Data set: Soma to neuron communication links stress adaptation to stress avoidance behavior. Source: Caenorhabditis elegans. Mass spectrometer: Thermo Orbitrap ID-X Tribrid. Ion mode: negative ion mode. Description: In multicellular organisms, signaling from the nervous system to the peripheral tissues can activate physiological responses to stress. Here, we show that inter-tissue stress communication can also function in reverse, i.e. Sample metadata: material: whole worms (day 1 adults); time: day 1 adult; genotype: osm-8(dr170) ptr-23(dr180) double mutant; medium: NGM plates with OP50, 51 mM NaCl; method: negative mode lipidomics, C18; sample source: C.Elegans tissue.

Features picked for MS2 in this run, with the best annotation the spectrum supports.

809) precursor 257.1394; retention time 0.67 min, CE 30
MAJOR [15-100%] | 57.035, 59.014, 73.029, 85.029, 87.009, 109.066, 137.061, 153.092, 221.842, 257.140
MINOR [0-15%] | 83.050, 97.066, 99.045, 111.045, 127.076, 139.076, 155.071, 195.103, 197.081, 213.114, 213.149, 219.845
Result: Composition C13H21O5-; not identified further. Confidence 0.95.
Peaks: 257.140 = C13H21O5- (precursor) | 213.149 = C12H21O3- (CO2 lost) | 213.114 = C11H17O4- (C2H4O lost) | 197.081 = C10H13O4- (C3H8O lost) | 195.103 = C11H15O3- (C2H6O2 lost) | 155.071 = C8H11O3- | 153.092 = C9H13O2- | 139.076 = C8H11O2- | 137.061 = C8H9O2- | 127.076 = C7H11O2- | 111.045 = C6H7O2- | 109.066 = C7H9O- | 99.045 = C5H7O2- | 97.066 = C6H9O- | 87.009 = C3H3O3- | 85.029 = C4H5O2- | 83.050 = C5H7O- | 73.029 = C3H5O2- | 59.014 = C2H3O2- | 57.035 = C3H5O-

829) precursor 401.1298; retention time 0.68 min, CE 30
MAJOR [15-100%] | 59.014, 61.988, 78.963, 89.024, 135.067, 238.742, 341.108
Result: Composition C14H25O13-; not identified further. Confidence 0.99.
Peaks: 341.108 = C12H21O11- (C2H4O2 lost) | 135.067 = C5H11O4- | 89.024 = C3H5O3- | 59.014 = C2H3O2-

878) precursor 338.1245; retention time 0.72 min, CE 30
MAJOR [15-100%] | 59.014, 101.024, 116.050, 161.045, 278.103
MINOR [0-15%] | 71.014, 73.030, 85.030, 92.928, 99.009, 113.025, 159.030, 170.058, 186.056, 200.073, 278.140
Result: Composition C16H20NO7-; not identified further. Confidence 0.96.
Peaks: 278.103 = C14H16NO5- (C2H4O2 lost) | 186.056 = C11H8NO2- | 161.045 = C6H9O5- | 116.050 = C8H6N- | 113.025 = C5H5O3- | 101.024 = C4H5O3- | 85.030 = C4H5O2- | 73.030 = C3H5O2- | 71.014 = C3H3O2- | 59.014 = C2H3O2-

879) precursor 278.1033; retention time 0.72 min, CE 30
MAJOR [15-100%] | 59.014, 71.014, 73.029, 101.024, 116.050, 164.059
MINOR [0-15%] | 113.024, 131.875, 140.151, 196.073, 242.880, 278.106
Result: Ion formula probably C14H16NO5-. Confidence 0.81.
Peaks: 278.106 = C14H16NO5- (precursor) | 116.050 = C8H6N- | 113.024 = C5H5O3- | 101.024 = C4H5O3- | 73.029 = C3H5O2- | 71.014 = C3H3O2- | 59.014 = C2H3O2-

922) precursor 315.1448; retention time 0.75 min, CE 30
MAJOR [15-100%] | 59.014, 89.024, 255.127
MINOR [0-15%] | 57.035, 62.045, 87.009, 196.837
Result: Composition C15H23O7-; not identified further. Confidence 0.93.
Peaks: 89.024 = C3H5O3- | 87.009 = C3H3O3- | 59.014 = C2H3O2- | 57.035 = C3H5O-

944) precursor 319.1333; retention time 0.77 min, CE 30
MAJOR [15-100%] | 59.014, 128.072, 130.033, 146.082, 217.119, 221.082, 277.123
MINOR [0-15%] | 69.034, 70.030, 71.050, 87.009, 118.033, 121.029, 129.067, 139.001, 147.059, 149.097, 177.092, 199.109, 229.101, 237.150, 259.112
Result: C13H23N2O5S-; most likely C13H24N2O5S as [M-H]-. No structure assigned. Class: Carboxylic acids and derivatives. Confidence 0.98.
Candidates for C13H24N2O5S [M-H]-, with the chance of each: CC(=O)OC(C(=O)NCCC(=O)NCCS)C(C)(C)CO (in silico) 9% | CC(=O)OCC(C)(C)C(O)C(=O)NCCC(=O)NCCS 4% | none of these 87%
Peaks: 277.123 = C11H21N2O4S- (C2H2O lost) | 259.112 = C11H19N2O3S- (C2H4O2 lost) | 221.082 = C12H13O4- (CH10N2OS lost) | 217.119 = C9H17N2O4- | 199.109 = C9H15N2O3- | 177.092 = C11H13O2- | 149.097 = C10H13O- | 147.059 = C5H11N2OS- | 146.082 = C6H12NO3- | 130.033 = C5H8NOS- | 129.067 = C5H9N2O2- | 128.072 = C6H10NO2- | 121.029 = C7H5O2- | 118.033 = C4H8NOS- | 71.050 = C4H7O- | 70.030 = C3H4NO- | 69.034 = C4H5O- | 59.014 = C2H3O2-

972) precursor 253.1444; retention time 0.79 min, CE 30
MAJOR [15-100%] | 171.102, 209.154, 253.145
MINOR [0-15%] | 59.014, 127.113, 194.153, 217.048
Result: Composition C14H21O4-; not identified further. Confidence 0.99.
Candidates for C14H22O4 [M-H]-, with the chance of each: C=C1C(=O)OC(CCCCCCCC)C1C(=O)O 8% | none of these 92%
Peaks: 253.145 = C14H21O4- (precursor) | 209.154 = C13H21O2- (CO2 lost) | 171.102 = C9H15O3- (C5H6O lost) | 127.113 = C8H15O- | 59.014 = C2H3O2-

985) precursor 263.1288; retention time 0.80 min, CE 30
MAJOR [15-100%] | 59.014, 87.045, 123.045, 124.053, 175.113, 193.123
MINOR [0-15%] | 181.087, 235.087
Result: Composition C15H19O4-; not identified further. Confidence 0.99.
Peaks: 193.123 = C12H17O2- (C3H2O2 lost) | 181.087 = C10H13O3- (C5H6O lost) | 175.113 = C12H15O- (C3H4O3 lost) | 124.053 = C7H8O2-• | 123.045 = C7H7O2- | 87.045 = C4H7O2- | 59.014 = C2H3O2-

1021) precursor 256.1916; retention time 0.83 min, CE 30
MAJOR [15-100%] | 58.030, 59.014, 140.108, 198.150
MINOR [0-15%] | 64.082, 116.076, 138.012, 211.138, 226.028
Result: Composition C14H26NO3-; not identified further. Confidence 0.91.
Peaks: 198.150 = C11H20NO2- (C3H6O lost) | 140.108 = C8H14NO- | 59.014 = C2H3O2- | 58.030 = C2H4NO-

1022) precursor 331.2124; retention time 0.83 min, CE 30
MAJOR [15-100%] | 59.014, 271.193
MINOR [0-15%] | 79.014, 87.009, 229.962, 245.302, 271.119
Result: Composition C17H31O6-; not identified further. Confidence 0.91.
Peaks: 87.009 = C3H3O3- | 59.014 = C2H3O2-

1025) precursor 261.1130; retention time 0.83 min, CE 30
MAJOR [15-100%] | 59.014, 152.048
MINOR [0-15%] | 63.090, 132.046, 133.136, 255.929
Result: Composition C15H17O4-; not identified further. Confidence 0.93.
Peaks: 152.048 = C8H8O3-• | 59.014 = C2H3O2-

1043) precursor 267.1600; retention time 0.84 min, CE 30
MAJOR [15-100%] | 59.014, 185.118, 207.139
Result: Composition C15H23O4-; not identified further. Confidence 0.98.
Peaks: 207.139 = C13H19O2- (C2H4O2 lost) | 185.118 = C10H17O3- (C5H6O lost) | 59.014 = C2H3O2-

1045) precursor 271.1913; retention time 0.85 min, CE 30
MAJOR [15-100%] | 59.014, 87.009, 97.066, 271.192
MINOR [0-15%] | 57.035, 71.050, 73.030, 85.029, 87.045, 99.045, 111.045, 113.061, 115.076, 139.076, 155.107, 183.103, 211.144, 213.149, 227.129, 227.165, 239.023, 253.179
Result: Composition C15H27O4-; not identified further. Confidence 0.99.
Peaks: 271.192 = C15H27O4- (precursor) | 227.165 = C13H23O3- (C2H4O lost) | 227.129 = C12H19O4- (C3H8 lost) | 213.149 = C12H21O3- (C3H6O lost) | 183.103 = C10H15O3- (C5H12O lost) | 155.107 = C9H15O2- | 139.076 = C8H11O2- | 115.076 = C6H11O2- | 113.061 = C6H9O2- | 111.045 = C6H7O2- | 99.045 = C5H7O2- | 97.066 = C6H9O- | 87.045 = C4H7O2- | 87.009 = C3H3O3- | 85.029 = C4H5O2- | 73.030 = C3H5O2- | 71.050 = C4H7O- | 59.014 = C2H3O2- | 57.035 = C3H5O-

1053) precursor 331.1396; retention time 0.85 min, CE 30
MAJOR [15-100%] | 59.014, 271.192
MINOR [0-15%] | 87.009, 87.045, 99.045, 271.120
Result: Composition C15H23O8-; not identified further. Confidence 0.99.
Peaks: 87.045 = C4H7O2- | 87.009 = C3H3O3- | 59.014 = C2H3O2-

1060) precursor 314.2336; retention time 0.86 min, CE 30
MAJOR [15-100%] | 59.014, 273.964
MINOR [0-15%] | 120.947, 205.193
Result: Composition C17H32NO4-; not identified further. Confidence 0.90.
Peaks: 59.014 = C2H3O2-

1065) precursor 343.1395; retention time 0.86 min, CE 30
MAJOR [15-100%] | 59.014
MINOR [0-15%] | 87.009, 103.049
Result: Composition C16H23O8-; not identified further. Confidence 0.90.
Peaks: 87.009 = C3H3O3- | 59.014 = C2H3O2-

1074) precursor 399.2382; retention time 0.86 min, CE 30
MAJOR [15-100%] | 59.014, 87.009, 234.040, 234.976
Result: Composition C21H35O7-; not identified further. Confidence 0.91.
Peaks: 87.009 = C3H3O3- | 59.014 = C2H3O2-

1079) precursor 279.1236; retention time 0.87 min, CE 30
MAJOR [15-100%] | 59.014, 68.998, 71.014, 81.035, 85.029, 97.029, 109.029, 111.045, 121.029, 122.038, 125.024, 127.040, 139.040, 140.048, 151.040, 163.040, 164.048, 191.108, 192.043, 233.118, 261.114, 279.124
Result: Composition C15H19O5-; not identified further. Confidence 1.00.
Peaks: 279.124 = C15H19O5- (precursor) | 261.114 = C15H17O4- (H2O lost) | 233.118 = C14H17O3- (CH2O2 lost) | 192.043 = C10H8O4-• | 191.108 = C12H15O2- (C3H4O3 lost) | 164.048 = C9H8O3-• | 163.040 = C9H7O3- | 151.040 = C8H7O3- | 140.048 = C7H8O3-• | 139.040 = C7H7O3- | 127.040 = C6H7O3- | 125.024 = C6H5O3- | 122.038 = C7H6O2-• | 121.029 = C7H5O2- | 111.045 = C6H7O2- | 109.029 = C6H5O2- | 97.029 = C5H5O2- | 85.029 = C4H5O2- | 81.035 = C5H5O- | 71.014 = C3H3O2- | 68.998 = C3HO2- | 59.014 = C2H3O2-

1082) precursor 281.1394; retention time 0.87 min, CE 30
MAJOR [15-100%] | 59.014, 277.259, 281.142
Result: Composition C15H21O5-; not identified further. Another ion of the same compound would help confirm this. Confidence 0.92.
Peaks: 281.142 = C15H21O5- (precursor) | 59.014 = C2H3O2-

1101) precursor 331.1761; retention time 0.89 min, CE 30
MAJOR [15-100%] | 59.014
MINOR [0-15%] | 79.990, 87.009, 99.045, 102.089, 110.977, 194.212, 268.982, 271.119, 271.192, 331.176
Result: Composition C16H27O7-; not identified further. Confidence 0.98.
Peaks: 331.176 = C16H27O7- (precursor) | 271.119 = C13H19O6- (C3H8O lost) | 99.045 = C5H7O2- | 87.009 = C3H3O3- | 59.014 = C2H3O2-

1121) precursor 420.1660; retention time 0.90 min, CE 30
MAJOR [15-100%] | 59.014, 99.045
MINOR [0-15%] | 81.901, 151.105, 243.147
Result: Ion formula probably C21H26NO8-. Confidence 0.64.
Peaks: 99.045 = C5H7O2- | 59.014 = C2H3O2-

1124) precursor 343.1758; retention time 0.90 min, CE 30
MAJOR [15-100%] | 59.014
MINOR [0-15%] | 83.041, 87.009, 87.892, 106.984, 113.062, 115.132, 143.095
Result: Composition C17H27O7-; not identified further. Confidence 0.98.
Peaks: 113.062 = C6H9O2- | 87.009 = C3H3O3- | 59.014 = C2H3O2-

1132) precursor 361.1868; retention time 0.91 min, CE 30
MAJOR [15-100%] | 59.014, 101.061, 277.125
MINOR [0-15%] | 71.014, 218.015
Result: Composition C17H29O8-; not identified further. Confidence 0.96.
Peaks: 101.061 = C5H9O2- | 71.014 = C3H3O2- | 59.014 = C2H3O2-

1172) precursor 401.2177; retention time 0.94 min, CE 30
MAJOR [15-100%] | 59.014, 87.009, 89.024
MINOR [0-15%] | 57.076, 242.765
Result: Composition C20H33O8-; not identified further. Confidence 0.98.
Peaks: 89.024 = C3H5O3- | 87.009 = C3H3O3- | 59.014 = C2H3O2-

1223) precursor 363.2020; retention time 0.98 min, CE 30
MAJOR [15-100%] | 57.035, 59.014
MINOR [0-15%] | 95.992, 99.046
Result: Composition C17H31O8-; not identified further. Confidence 0.94.
Peaks: 99.046 = C5H7O2- | 59.014 = C2H3O2- | 57.035 = C3H5O-
